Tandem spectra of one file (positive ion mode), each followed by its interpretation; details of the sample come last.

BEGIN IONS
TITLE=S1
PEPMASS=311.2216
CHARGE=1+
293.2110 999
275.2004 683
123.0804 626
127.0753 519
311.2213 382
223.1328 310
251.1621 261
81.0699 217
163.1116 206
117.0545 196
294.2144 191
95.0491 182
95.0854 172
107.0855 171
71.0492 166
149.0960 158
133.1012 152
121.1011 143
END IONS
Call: Composition C18H31O4+; not identified further. Confidence 1.00. Retention 5.2 min.
Annotated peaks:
  71.0492 C4H7O+
  81.0699 C6H9+
  95.0491 C6H7O+
  95.0854 C7H11+
  107.0855 C8H11+
  117.0545 C5H9O3+ (C13H22O lost)
  121.1011 C9H13+ (C9H18O4 lost)
  123.0804 C8H11O+ (C10H20O3 lost)
  127.0753 C7H11O2+ (C11H20O2 lost)
  133.1012 C10H13+ (C8H18O4 lost)
  149.0960 C10H13O+ (C8H18O3 lost)
  163.1116 C11H15O+ (C7H16O3 lost)
  223.1328 C13H19O3+ (C5H12O lost)
  275.2004 C18H27O2+ (2 H2O lost)
  293.2110 C18H29O3+ (H2O lost)
  311.2213 C18H31O4+ precursor

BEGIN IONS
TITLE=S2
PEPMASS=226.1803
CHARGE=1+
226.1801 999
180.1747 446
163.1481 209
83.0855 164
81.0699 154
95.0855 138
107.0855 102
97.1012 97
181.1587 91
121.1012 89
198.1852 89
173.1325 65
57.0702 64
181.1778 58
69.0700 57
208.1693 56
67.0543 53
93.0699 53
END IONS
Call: Composition C13H24NO2+; not identified further. Confidence 1.00. Retention 4.9 min.
Chance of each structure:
  13-amino-13-oxotridecanoic acid, NC(=O)CCCCCCCCCCCC(=O)O as [M+H-H2O]+ (in silico): 9%
  azacyclotetradecane-2,14-dione, O=C1CCCCCCCCCCCC(=O)N1 as [M+H]+: 3%
  12-(methylamino)-12-oxododecanoic acid, CNC(=O)CCCCCCCCCCC(=O)O as [M+H-H2O]+: 3%
  something else: 85%
Annotated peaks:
  57.0702 C4H9+ (C9H15NO2 lost)
  67.0543 C5H7+ (C8H17NO2 lost)
  69.0700 C5H9+ (C8H15NO2 lost)
  81.0699 C6H9+ (C7H15NO2 lost)
  83.0855 C6H11+ (C7H13NO2 lost)
  93.0699 C7H9+ (C6H15NO2 lost)
  95.0855 C7H11+ (C6H13NO2 lost)
  97.1012 C7H13+ (C6H11NO2 lost)
  107.0855 C8H11+ (C5H13NO2 lost)
  121.1012 C9H13+ (C4H11NO2 lost)
  163.1481 C12H19+ (CH5NO2 lost)
  173.1325 C13H17+ (2 H2O + NH3 lost)
  180.1747 C12H22N+ (CH2O2 lost)
  181.1587 C12H21O+ (CH3NO lost)
  198.1852 C12H24NO+ (CO lost)
  208.1693 C13H22NO+ (H2O lost)
  226.1801 C13H24NO2+ precursor

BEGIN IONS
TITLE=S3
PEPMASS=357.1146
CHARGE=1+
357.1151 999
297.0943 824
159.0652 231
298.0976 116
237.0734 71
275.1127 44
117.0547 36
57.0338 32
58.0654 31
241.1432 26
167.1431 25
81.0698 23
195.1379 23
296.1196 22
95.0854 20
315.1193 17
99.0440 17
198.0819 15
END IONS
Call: Likely formula C14H22O9 ([M+Na]+, ion C14H22NaO9+). Confidence 0.96. Retention 4.9 min.
Chance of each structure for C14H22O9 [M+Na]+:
  [2-acetyloxy-3-(2,3-diacetyloxypropoxy)propyl] acetate, CC(=O)OCC(COCC(COC(C)=O)OC(C)=O)OC(C)=O: 43%
  CC(=O)OCC(COC(C)=O)OCC(COC(C)=O)OC(C)=O: 13%
  CC(=O)OCC(COC(C)=O)OC(COC(C)=O)COC(C)=O: 9%
  something else: 35%
Annotated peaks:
  117.0547 C5H9O3+
  159.0652 C7H11O4+ (C7H11NaO5 lost)
  237.0734 C10H14NaO5+ (C4H8O4 lost)
  275.1127 C12H19O7+ (C2H3NaO2 lost)
  297.0943 C12H18NaO7+ (C2H4O2 lost)
  357.1151 C14H22NaO9+ precursor

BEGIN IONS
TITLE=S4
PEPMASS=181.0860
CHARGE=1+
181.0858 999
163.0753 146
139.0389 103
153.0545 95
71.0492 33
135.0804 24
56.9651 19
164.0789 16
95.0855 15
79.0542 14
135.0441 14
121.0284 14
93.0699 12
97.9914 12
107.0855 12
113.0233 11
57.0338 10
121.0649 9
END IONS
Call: Composition C10H13O3+; not identified further. Confidence 1.00. Retention 5.0 min.
Annotated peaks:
  57.0338 C3H5O+ (C7H8O2 lost)
  71.0492 C4H7O+ (C6H6O2 lost)
  79.0542 C6H7+ (C4H6O3 lost)
  93.0699 C7H9+ (C3H4O3 lost)
  95.0855 C7H11+ (C3H2O3 lost)
  107.0855 C8H11+ (C2H2O3 lost)
  113.0233 C5H5O3+ (C5H8 lost)
  121.0284 C7H5O2+ (C3H8O lost)
  121.0649 C8H9O+ (C2H4O2 lost)
  135.0441 C8H7O2+ (C2H6O lost)
  135.0804 C9H11O+ (CH2O2 lost)
  139.0389 C7H7O3+ (C3H6 lost)
  153.0545 C8H9O3+ (C2H4 lost)
  163.0753 C10H11O2+ (H2O lost)
  181.0858 C10H13O3+ precursor

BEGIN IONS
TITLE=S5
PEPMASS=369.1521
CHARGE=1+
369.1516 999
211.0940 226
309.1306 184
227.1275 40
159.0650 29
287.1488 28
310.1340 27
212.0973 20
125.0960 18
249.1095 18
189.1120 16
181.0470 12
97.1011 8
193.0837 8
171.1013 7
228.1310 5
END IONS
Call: Likely formula C16H26O8 ([M+Na]+, ion C16H26NaO8+). Confidence 0.99. Retention 5.2 min.
Annotated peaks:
  125.0960 C8H13O+
  159.0650 C7H11O4+
  181.0470 C7H10NaO4+ (C9H16O4 lost)
  189.1120 C9H17O4+ (C7H9NaO4 lost)
  211.0940 C9H16NaO4+ (C7H10O4 lost)
  227.1275 C12H19O4+ (C4H7NaO4 lost)
  249.1095 C12H18NaO4+ (C4H8O4 lost)
  287.1488 C14H23O6+ (C2H3NaO2 lost)
  309.1306 C14H22NaO6+ (C2H4O2 lost)
  369.1516 C16H26NaO8+ precursor

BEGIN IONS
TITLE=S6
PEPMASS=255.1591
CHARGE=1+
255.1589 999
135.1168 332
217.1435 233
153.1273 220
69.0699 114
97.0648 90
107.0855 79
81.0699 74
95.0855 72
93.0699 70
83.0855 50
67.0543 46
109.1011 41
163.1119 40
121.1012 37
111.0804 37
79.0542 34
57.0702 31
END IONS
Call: Composition C14H23O4+; not identified further. Confidence 0.93. Retention 5.1 min.
Annotated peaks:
  57.0702 C4H9+ (C10H14O4 lost)
  67.0543 C5H7+ (C9H16O4 lost)
  69.0699 C5H9+ (C9H14O4 lost)
  79.0542 C6H7+ (C8H16O4 lost)
  81.0699 C6H9+ (C8H14O4 lost)
  83.0855 C6H11+ (C8H12O4 lost)
  93.0699 C7H9+ (C7H14O4 lost)
  95.0855 C7H11+ (C7H12O4 lost)
  97.0648 C6H9O+ (C8H14O3 lost)
  107.0855 C8H11+ (C6H12O4 lost)
  109.1011 C8H13+ (C6H10O4 lost)
  111.0804 C7H11O+ (C7H12O3 lost)
  121.1012 C9H13+ (C5H10O4 lost)
  135.1168 C10H15+ (C4H8O4 lost)
  153.1273 C10H17O+ (C4H6O3 lost)
  163.1119 C11H15O+ (C3H8O3 lost)
  217.1435 C11H21O4+ (C3H2 lost)
  255.1589 C14H23O4+ precursor

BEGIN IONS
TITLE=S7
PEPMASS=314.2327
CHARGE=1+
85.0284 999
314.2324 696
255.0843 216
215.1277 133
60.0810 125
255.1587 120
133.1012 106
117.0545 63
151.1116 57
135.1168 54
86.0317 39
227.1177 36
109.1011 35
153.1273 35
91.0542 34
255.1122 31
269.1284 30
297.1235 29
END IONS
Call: CAR 10:1, C17H31NO4, [M+H]+; acylcarnitine by its class-specific fragments. Double-bond position and branching are not determined. Retention 4.7 min.
Annotated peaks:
  60.0810 C3H10N+
  85.0284 C4H5O2+
  117.0545 C5H9O3+ (C12H23NO lost)
  133.1012 C10H13+ (C7H19NO4 lost)
  135.1168 C10H15+ (C7H17NO4 lost)
  151.1116 C10H15O+ (C7H17NO3 lost)
  215.1277 C11H19O4+ (C6H13N lost)
  255.1587 C14H23O4+ (C3H9N lost)
  314.2324 C17H32NO4+ precursor

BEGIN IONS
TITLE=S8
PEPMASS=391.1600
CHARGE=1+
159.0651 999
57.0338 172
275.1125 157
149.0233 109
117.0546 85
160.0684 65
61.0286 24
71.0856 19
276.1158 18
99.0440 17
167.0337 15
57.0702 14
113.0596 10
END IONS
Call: Level 4: C17H26O10 | [M+H]+. Retention 5.0 min.
Annotated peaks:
  57.0338 C3H5O+
  117.0546 C5H9O3+
  149.0233 C8H5O3+
  159.0651 C7H11O4+
  275.1125 C12H19O7+ (C5H8O3 lost)

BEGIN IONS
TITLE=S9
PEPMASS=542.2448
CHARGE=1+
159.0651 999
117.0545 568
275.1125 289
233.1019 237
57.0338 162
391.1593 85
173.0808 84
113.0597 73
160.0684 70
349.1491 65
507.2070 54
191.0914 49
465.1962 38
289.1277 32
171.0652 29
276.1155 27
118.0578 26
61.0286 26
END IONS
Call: Likely formula C22H36O14 ([M+NH4]+, ion C22H40NO14+). Likely class: Glycerolipids. Confidence 0.97. Retention 4.6 min.
Annotated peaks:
  57.0338 C3H5O+
  113.0597 C6H9O2+
  117.0545 C5H9O3+
  159.0651 C7H11O4+
  173.0808 C8H13O4+
  191.0914 C8H15O5+
  233.1019 C10H17O6+
  275.1125 C12H19O7+
  349.1491 C15H25O9+ (C7H15NO5 lost)
  391.1593 C17H27O10+ (C5H13NO4 lost)
  507.2070 C22H35O13+ (H2O + NH3 lost)

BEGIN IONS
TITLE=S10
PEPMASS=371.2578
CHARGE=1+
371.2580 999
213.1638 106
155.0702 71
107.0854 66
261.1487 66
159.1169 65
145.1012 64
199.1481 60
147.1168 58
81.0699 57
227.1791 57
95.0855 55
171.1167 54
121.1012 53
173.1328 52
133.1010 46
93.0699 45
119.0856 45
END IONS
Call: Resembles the [M+H-2H2O]+ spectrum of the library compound (CC(CC(O)C(=O)O)C1CCC2C3C(O)CC4CC(O)CCC4(C)C3CCC12C, m/z 373.2737); the precursor differs by -H2. (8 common, 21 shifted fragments) Ion formula C24H35O3+. The scaffold is a hypothesis. Retention 4.9 min.
Annotated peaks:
  93.0699 C7H9+
  95.0855 C7H11+
  107.0854 C8H11+
  119.0856 C9H11+
  121.1012 C9H13+
  133.1010 C10H13+
  145.1012 C11H13+
  147.1168 C11H15+
  155.0702 C8H11O3+
  159.1169 C12H15+
  171.1167 C13H15+
  173.1328 C13H17+ (C11H18O3 lost)
  199.1481 C15H19+ (C9H16O3 lost)
  213.1638 C16H21+ (C8H14O3 lost)
  227.1791 C17H23+ (C7H12O3 lost)
  261.1487 C16H21O3+ (C8H14 lost)
  371.2580 C24H35O3+ precursor

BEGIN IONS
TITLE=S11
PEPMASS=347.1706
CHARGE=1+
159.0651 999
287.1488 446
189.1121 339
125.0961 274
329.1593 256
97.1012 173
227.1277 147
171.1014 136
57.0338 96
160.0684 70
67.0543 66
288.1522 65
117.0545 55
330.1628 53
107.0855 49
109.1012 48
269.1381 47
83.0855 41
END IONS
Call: Composition C16H27O8+; not identified further. Confidence 0.97. Retention 5.2 min.
Annotated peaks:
  57.0338 C3H5O+
  67.0543 C5H7+
  83.0855 C6H11+
  97.1012 C7H13+
  107.0855 C8H11+
  109.1012 C8H13+
  117.0545 C5H9O3+
  125.0961 C8H13O+
  159.0651 C7H11O4+ (C9H16O4 lost)
  171.1014 C9H15O3+ (C7H12O5 lost)
  189.1121 C9H17O4+ (C7H10O4 lost)
  227.1277 C12H19O4+ (C4H8O4 lost)
  269.1381 C14H21O5+ (C2H6O3 lost)
  287.1488 C14H23O6+ (C2H4O2 lost)
  329.1593 C16H25O7+ (H2O lost)

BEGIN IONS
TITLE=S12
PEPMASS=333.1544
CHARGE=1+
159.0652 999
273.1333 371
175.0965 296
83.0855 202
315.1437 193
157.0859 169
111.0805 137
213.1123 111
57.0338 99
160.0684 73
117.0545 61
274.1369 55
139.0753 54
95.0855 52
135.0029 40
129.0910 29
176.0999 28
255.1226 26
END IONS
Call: Composition C15H25O8+; not identified further. Likely class: Carboxylic acids and derivatives. Confidence 1.00. Retention 4.8 min.
Annotated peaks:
  57.0338 C3H5O+
  83.0855 C6H11+
  95.0855 C7H11+
  111.0805 C7H11O+
  117.0545 C5H9O3+
  139.0753 C8H11O2+ (C7H14O6 lost)
  157.0859 C8H13O3+ (C7H12O5 lost)
  159.0652 C7H11O4+ (C8H14O4 lost)
  175.0965 C8H15O4+ (C7H10O4 lost)
  213.1123 C11H17O4+ (C4H8O4 lost)
  273.1333 C13H21O6+ (C2H4O2 lost)
  315.1437 C15H23O7+ (H2O lost)

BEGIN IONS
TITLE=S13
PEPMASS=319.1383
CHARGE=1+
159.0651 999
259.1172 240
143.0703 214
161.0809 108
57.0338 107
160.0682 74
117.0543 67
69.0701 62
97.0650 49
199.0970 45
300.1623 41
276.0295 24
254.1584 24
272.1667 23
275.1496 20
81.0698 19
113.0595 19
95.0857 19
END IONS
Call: Likely formula C14H22O8 ([M+H]+, ion C14H23O8+). Confidence 0.99. Retention 4.5 min.
Chance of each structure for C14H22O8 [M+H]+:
  CC(=O)OCC(COC(C)=O)OC(=O)CCCCCC(=O)O (in silico): 8%
  CC(=O)OCC(COC(=O)CCCCCC(=O)O)OC(C)=O (in silico): 6%
  something else: 86%
Annotated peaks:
  57.0338 C3H5O+
  69.0701 C5H9+
  97.0650 C6H9O+
  117.0543 C5H9O3+
  143.0703 C7H11O3+ (C7H12O5 lost)
  159.0651 C7H11O4+ (C7H12O4 lost)
  161.0809 C7H13O4+ (C7H10O4 lost)
  199.0970 C10H15O4+ (C4H8O4 lost)
  259.1172 C12H19O6+ (C2H4O2 lost)

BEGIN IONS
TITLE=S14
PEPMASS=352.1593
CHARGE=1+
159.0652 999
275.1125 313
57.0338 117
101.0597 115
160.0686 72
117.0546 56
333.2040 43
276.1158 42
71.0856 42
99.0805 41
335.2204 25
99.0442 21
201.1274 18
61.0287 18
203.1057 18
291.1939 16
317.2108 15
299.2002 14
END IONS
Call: Likely formula C14H22O9 ([M+NH4]+, ion C14H26NO9+). Confidence 0.94. Retention 4.9 min.
Chance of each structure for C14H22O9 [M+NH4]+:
  [2-acetyloxy-3-(2,3-diacetyloxypropoxy)propyl] acetate, CC(=O)OCC(COCC(COC(C)=O)OC(C)=O)OC(C)=O: 45%
  CC(=O)OCC(COC(C)=O)OC(COC(C)=O)COC(C)=O: 13%
  CC(=O)OCC(COC(C)=O)OCC(COC(C)=O)OC(C)=O: 9%
  something else: 33%
Annotated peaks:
  57.0338 C3H5O+
  71.0856 C5H11+
  99.0805 C6H11O+
  101.0597 C5H9O2+
  117.0546 C5H9O3+
  159.0652 C7H11O4+ (C7H15NO5 lost)
  275.1125 C12H19O7+ (C2H7NO2 lost)

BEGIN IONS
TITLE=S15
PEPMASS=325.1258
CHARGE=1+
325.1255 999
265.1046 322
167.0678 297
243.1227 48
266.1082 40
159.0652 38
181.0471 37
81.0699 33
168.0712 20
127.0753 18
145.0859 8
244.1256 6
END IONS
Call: Likely formula C14H22O7 ([M+Na]+, ion C14H22NaO7+). Confidence 0.97. Retention 4.8 min.
Annotated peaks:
  81.0699 C6H9+
  127.0753 C7H11O2+ (C7H11NaO5 lost)
  159.0652 C7H11O4+ (C7H11NaO3 lost)
  167.0678 C7H12NaO3+ (C7H10O4 lost)
  181.0471 C7H10NaO4+ (C7H12O3 lost)
  243.1227 C12H19O5+ (C2H3NaO2 lost)
  265.1046 C12H18NaO5+ (C2H4O2 lost)
  325.1255 C14H22NaO7+ precursor

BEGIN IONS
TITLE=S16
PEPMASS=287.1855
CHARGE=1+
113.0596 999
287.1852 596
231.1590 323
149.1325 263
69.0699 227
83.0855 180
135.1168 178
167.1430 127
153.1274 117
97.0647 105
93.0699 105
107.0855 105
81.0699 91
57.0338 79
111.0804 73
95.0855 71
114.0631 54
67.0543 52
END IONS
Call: Likely formula C15H26O5 ([M+H]+, ion C15H27O5+). Confidence 0.85. Retention 4.8 min.
Chance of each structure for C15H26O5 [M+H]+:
  12-(oxiran-2-ylmethoxy)-12-oxododecanoic acid, O=C(O)CCCCCCCCCCC(=O)OCC1CO1: 9%
  O=C1CCCCCCCCCCC(=O)OC(CO)CO1 (in silico): 3%
  something else: 88%
Annotated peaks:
  57.0338 C3H5O+
  67.0543 C5H7+
  69.0699 C5H9+
  81.0699 C6H9+
  83.0855 C6H11+
  93.0699 C7H9+ (C8H18O5 lost)
  95.0855 C7H11+ (C8H16O5 lost)
  97.0647 C6H9O+ (C9H18O4 lost)
  107.0855 C8H11+ (C7H16O5 lost)
  111.0804 C7H11O+ (C8H16O4 lost)
  113.0596 C6H9O2+ (C9H18O3 lost)
  135.1168 C10H15+ (C5H12O5 lost)
  149.1325 C11H17+ (C4H10O5 lost)
  153.1274 C10H17O+ (C5H10O4 lost)
  167.1430 C11H19O+ (C4H8O4 lost)
  231.1590 C12H23O4+ (C3H4O lost)
  287.1852 C15H27O5+ precursor

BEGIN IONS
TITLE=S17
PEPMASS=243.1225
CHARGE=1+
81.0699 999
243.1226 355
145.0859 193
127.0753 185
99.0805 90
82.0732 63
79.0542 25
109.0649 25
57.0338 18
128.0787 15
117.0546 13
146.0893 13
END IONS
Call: Composition C12H19O5+; not identified further. Confidence 0.97. Retention 4.8 min.
Annotated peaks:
  81.0699 C6H9+ (C6H10O5 lost)
  99.0805 C6H11O+ (C6H8O4 lost)
  127.0753 C7H11O2+ (C5H8O3 lost)
  145.0859 C7H13O3+ (C5H6O2 lost)
  243.1226 C12H19O5+ precursor

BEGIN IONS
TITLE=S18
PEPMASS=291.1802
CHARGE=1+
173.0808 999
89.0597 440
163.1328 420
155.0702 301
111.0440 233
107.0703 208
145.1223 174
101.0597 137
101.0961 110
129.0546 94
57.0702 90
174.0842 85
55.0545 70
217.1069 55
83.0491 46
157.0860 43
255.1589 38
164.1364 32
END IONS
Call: Likely formula C14H26O6 ([M+H]+, ion C14H27O6+). Confidence 0.98. Retention 4.9 min.
Chance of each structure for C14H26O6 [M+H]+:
  6-[2-(2-butoxyethoxy)ethoxy]-6-oxohexanoic acid, CCCCOCCOCCOC(=O)CCCCC(=O)O: 46%
  something else: 54%
Annotated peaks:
  55.0545 C4H7+
  57.0702 C4H9+
  83.0491 C5H7O+
  89.0597 C4H9O2+
  101.0597 C5H9O2+ (C9H18O4 lost)
  101.0961 C6H13O+ (C8H14O5 lost)
  107.0703 C4H11O3+ (C10H16O3 lost)
  111.0440 C6H7O2+ (C8H20O4 lost)
  129.0546 C6H9O3+ (C8H18O3 lost)
  145.1223 C8H17O2+ (C6H10O4 lost)
  155.0702 C8H11O3+ (C6H16O3 lost)
  157.0860 C8H13O3+ (C6H14O3 lost)
  163.1328 C8H19O3+ (C6H8O3 lost)
  173.0808 C8H13O4+ (C6H14O2 lost)
  217.1069 C10H17O5+ (C4H10O lost)

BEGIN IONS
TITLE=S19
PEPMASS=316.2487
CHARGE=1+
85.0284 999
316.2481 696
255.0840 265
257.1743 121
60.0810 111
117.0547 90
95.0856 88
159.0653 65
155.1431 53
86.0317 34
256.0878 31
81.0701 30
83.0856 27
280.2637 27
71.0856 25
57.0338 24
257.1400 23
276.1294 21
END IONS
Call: Level 3: CAR 10:0 | C17H33NO4 | [M+H]+. Retention 5.0 min.
Annotated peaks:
  60.0810 C3H10N+
  85.0284 C4H5O2+
  95.0856 C7H11+
  117.0547 C5H9O3+ (C12H25NO lost)
  155.1431 C10H19O+ (C7H15NO3 lost)
  159.0653 C7H11O4+ (C10H23N lost)
  257.1743 C14H25O4+ (C3H9N lost)
  316.2481 C17H34NO4+ precursor

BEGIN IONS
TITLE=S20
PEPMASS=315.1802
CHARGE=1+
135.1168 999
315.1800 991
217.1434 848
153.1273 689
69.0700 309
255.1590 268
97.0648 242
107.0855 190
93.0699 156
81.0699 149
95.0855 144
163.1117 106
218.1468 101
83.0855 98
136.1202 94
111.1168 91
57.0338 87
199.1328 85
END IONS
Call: Composition C16H27O6+; not identified further. Confidence 0.97. Retention 5.1 min.
Annotated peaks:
  57.0338 C3H5O+
  69.0700 C5H9+
  81.0699 C6H9+
  83.0855 C6H11+
  93.0699 C7H9+
  95.0855 C7H11+
  97.0648 C6H9O+
  107.0855 C8H11+
  111.1168 C8H15+
  135.1168 C10H15+ (C6H12O6 lost)
  153.1273 C10H17O+ (C6H10O5 lost)
  163.1117 C11H15O+ (C5H12O5 lost)
  199.1328 C11H19O3+ (C5H8O3 lost)
  217.1434 C11H21O4+ (C5H6O2 lost)
  255.1590 C14H23O4+ (C2H4O2 lost)
  315.1800 C16H27O6+ precursor

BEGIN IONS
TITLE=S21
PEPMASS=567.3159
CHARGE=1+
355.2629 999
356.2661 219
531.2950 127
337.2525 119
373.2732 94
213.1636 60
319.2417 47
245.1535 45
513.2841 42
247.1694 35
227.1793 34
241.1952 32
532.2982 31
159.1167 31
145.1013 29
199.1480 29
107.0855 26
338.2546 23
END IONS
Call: [M+H-H2O]+ of Cholic acid glucuronide (C30H48O11); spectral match. CC(CCC(=O)O)C1CCC2C3C(O)CC4CC(OC5OC(C(=O)O)C(O)C(O)C5O)CCC4(C)C3CC(O)C12C A positional isomer or stereoisomer could give the same spectrum. Retention 5.1 min.
Annotated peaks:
  107.0855 C8H11+
  145.1013 C11H13+
  159.1167 C12H15+
  199.1480 C15H19+
  213.1636 C16H21+
  227.1793 C17H23+
  241.1952 C18H25+
  245.1535 C16H21O2+
  247.1694 C16H23O2+
  337.2525 C24H33O+
  355.2629 C24H35O2+
  373.2732 C24H37O3+ (C6H10O7 lost)
  513.2841 C30H41O7+ (3 H2O lost)
  531.2950 C30H43O8+ (2 H2O lost)

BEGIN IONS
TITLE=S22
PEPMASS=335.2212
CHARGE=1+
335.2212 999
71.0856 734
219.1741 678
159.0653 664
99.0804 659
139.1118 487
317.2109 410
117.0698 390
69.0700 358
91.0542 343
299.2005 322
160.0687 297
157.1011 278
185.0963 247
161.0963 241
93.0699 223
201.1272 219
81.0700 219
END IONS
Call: Composition C20H31O4+; not identified further. Confidence 0.99. Retention 4.8 min.
Annotated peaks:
  69.0700 C5H9+
  71.0856 C5H11+
  81.0700 C6H9+
  91.0542 C7H7+
  93.0699 C7H9+
  99.0804 C6H11O+
  117.0698 C9H9+
  139.1118 C9H15O+ (C11H16O3 lost)
  157.1011 C12H13+ (C8H18O4 lost)
  159.0653 C7H11O4+ (C13H20 lost)
  161.0963 C11H13O+ (C9H18O3 lost)
  201.1272 C14H17O+ (C6H14O3 lost)
  219.1741 C15H23O+ (C5H8O3 lost)
  299.2005 C20H27O2+ (2 H2O lost)
  317.2109 C20H29O3+ (H2O lost)
  335.2212 C20H31O4+ precursor

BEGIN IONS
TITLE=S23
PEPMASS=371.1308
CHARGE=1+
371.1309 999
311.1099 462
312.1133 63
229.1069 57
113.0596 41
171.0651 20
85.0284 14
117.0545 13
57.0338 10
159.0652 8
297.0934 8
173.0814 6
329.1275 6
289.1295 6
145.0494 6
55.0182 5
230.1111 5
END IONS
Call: Likely formula C15H24O9 ([M+Na]+, ion C15H24NaO9+). Confidence 0.98. Retention 4.5 min.
Annotated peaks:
  113.0596 C6H9O2+
  171.0651 C8H11O4+
  229.1069 C11H17O5+ (C4H7NaO4 lost)
  311.1099 C13H20NaO7+ (C2H4O2 lost)
  371.1309 C15H24NaO9+ precursor

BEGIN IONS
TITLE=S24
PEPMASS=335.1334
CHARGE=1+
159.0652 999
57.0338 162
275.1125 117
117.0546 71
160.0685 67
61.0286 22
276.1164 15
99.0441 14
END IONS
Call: Composition C14H23O9+; not identified further. Confidence 0.99. Retention 4.5 min.
Annotated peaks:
  57.0338 C3H5O+
  117.0546 C5H9O3+
  159.0652 C7H11O4+ (C7H12O5 lost)
  275.1125 C12H19O7+ (C2H4O2 lost)

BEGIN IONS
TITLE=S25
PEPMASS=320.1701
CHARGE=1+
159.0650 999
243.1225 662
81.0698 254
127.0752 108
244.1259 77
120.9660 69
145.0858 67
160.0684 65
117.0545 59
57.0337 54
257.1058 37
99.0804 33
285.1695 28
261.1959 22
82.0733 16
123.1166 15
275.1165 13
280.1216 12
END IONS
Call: Likely formula C14H22O7 ([M+NH4]+, ion C14H26NO7+). Confidence 0.99. Retention 4.9 min.
Annotated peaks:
  57.0337 C3H5O+
  81.0698 C6H9+
  117.0545 C5H9O3+
  127.0752 C7H11O2+ (C7H15NO5 lost)
  145.0858 C7H13O3+ (C7H13NO4 lost)
  159.0650 C7H11O4+ (C7H15NO3 lost)
  243.1225 C12H19O5+ (C2H7NO2 lost)

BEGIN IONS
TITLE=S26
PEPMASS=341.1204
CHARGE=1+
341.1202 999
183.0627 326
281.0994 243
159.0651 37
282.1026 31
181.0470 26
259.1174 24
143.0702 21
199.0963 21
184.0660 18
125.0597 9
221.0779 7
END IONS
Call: Likely formula C14H22O8 ([M+Na]+, ion C14H22NaO8+). Confidence 0.99. Retention 4.5 min.
Chance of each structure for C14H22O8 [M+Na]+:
  CC(=O)OCC(COC(=O)CCCCCC(=O)O)OC(C)=O (in silico): 10%
  CC(=O)OCC(COC(C)=O)OC(=O)CCC(C)CC(=O)O: 7%
  CC(=O)OCC(COC(C)=O)OC(=O)CCCCCC(=O)O (in silico): 5%
  something else: 78%
Annotated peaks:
  143.0702 C7H11O3+ (C7H11NaO5 lost)
  159.0651 C7H11O4+ (C7H11NaO4 lost)
  181.0470 C7H10NaO4+ (C7H12O4 lost)
  183.0627 C7H12NaO4+ (C7H10O4 lost)
  199.0963 C10H15O4+ (C4H7NaO4 lost)
  259.1174 C12H19O6+ (C2H3NaO2 lost)
  281.0994 C12H18NaO6+ (C2H4O2 lost)
  341.1202 C14H22NaO8+ precursor

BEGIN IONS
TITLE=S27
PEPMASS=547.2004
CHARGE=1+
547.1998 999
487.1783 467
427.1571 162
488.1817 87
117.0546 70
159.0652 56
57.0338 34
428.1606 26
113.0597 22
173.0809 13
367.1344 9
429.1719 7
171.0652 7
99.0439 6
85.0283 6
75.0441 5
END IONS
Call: Likely formula C22H36O14 ([M+Na]+, ion C22H36NaO14+). Confidence 0.98. Retention 4.6 min.
Annotated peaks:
  57.0338 C3H5O+
  113.0597 C6H9O2+
  117.0546 C5H9O3+
  159.0652 C7H11O4+
  427.1571 C18H28NaO10+ (C4H8O4 lost)
  487.1783 C20H32NaO12+ (C2H4O2 lost)
  547.1998 C22H36NaO14+ precursor

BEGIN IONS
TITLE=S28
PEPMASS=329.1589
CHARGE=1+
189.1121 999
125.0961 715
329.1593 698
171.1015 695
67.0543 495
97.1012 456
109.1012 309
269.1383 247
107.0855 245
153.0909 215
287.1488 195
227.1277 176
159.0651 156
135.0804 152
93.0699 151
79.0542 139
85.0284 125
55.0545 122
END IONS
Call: Composition C16H25O7+; not identified further. This ion alone may not settle the call. Confidence 0.95. Retention 5.2 min.
Annotated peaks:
  55.0545 C4H7+
  67.0543 C5H7+
  79.0542 C6H7+
  85.0284 C4H5O2+
  93.0699 C7H9+
  97.1012 C7H13+
  107.0855 C8H11+
  109.1012 C8H13+
  125.0961 C8H13O+
  135.0804 C9H11O+ (C7H14O6 lost)
  153.0909 C9H13O2+ (C7H12O5 lost)
  159.0651 C7H11O4+ (C9H14O3 lost)
  171.1015 C9H15O3+ (C7H10O4 lost)
  189.1121 C9H17O4+ (C7H8O3 lost)
  227.1277 C12H19O4+ (C4H6O3 lost)
  269.1383 C14H21O5+ (C2H4O2 lost)
  287.1488 C14H23O6+ (C2H2O lost)
  329.1593 C16H25O7+ precursor

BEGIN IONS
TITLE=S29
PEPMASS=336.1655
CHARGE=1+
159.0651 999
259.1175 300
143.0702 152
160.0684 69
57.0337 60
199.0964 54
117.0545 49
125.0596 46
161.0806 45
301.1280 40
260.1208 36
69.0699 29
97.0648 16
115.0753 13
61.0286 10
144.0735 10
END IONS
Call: Likely formula C14H22O8 ([M+NH4]+, ion C14H26NO8+). Confidence 1.00. Retention 4.4 min.
Chance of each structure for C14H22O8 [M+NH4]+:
  CC(=O)OCC(COC(C)=O)OC(=O)CCC(C)CC(=O)O: 9%
  CC(=O)OCC(COC(C)=O)OC(=O)CCCCCC(=O)O (in silico): 8%
  CC(=O)OCC(COC(=O)CCCCCC(=O)O)OC(C)=O (in silico): 5%
  something else: 78%
Annotated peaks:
  57.0337 C3H5O+
  117.0545 C5H9O3+
  125.0596 C7H9O2+
  143.0702 C7H11O3+ (C7H15NO5 lost)
  159.0651 C7H11O4+ (C7H15NO4 lost)
  161.0806 C7H13O4+ (C7H13NO4 lost)
  199.0964 C10H15O4+ (C4H11NO4 lost)
  259.1175 C12H19O6+ (C2H7NO2 lost)
  301.1280 C14H21O7+ (H2O + NH3 lost)

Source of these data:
Species: Baboon
MS platform: Q Exactive
Preparation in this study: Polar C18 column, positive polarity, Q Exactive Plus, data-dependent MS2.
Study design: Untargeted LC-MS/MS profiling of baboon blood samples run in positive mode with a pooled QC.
Sample metadata: method: Polar C18, positive polarity, Q Exactive Plus, ddMS2; material: blood
Data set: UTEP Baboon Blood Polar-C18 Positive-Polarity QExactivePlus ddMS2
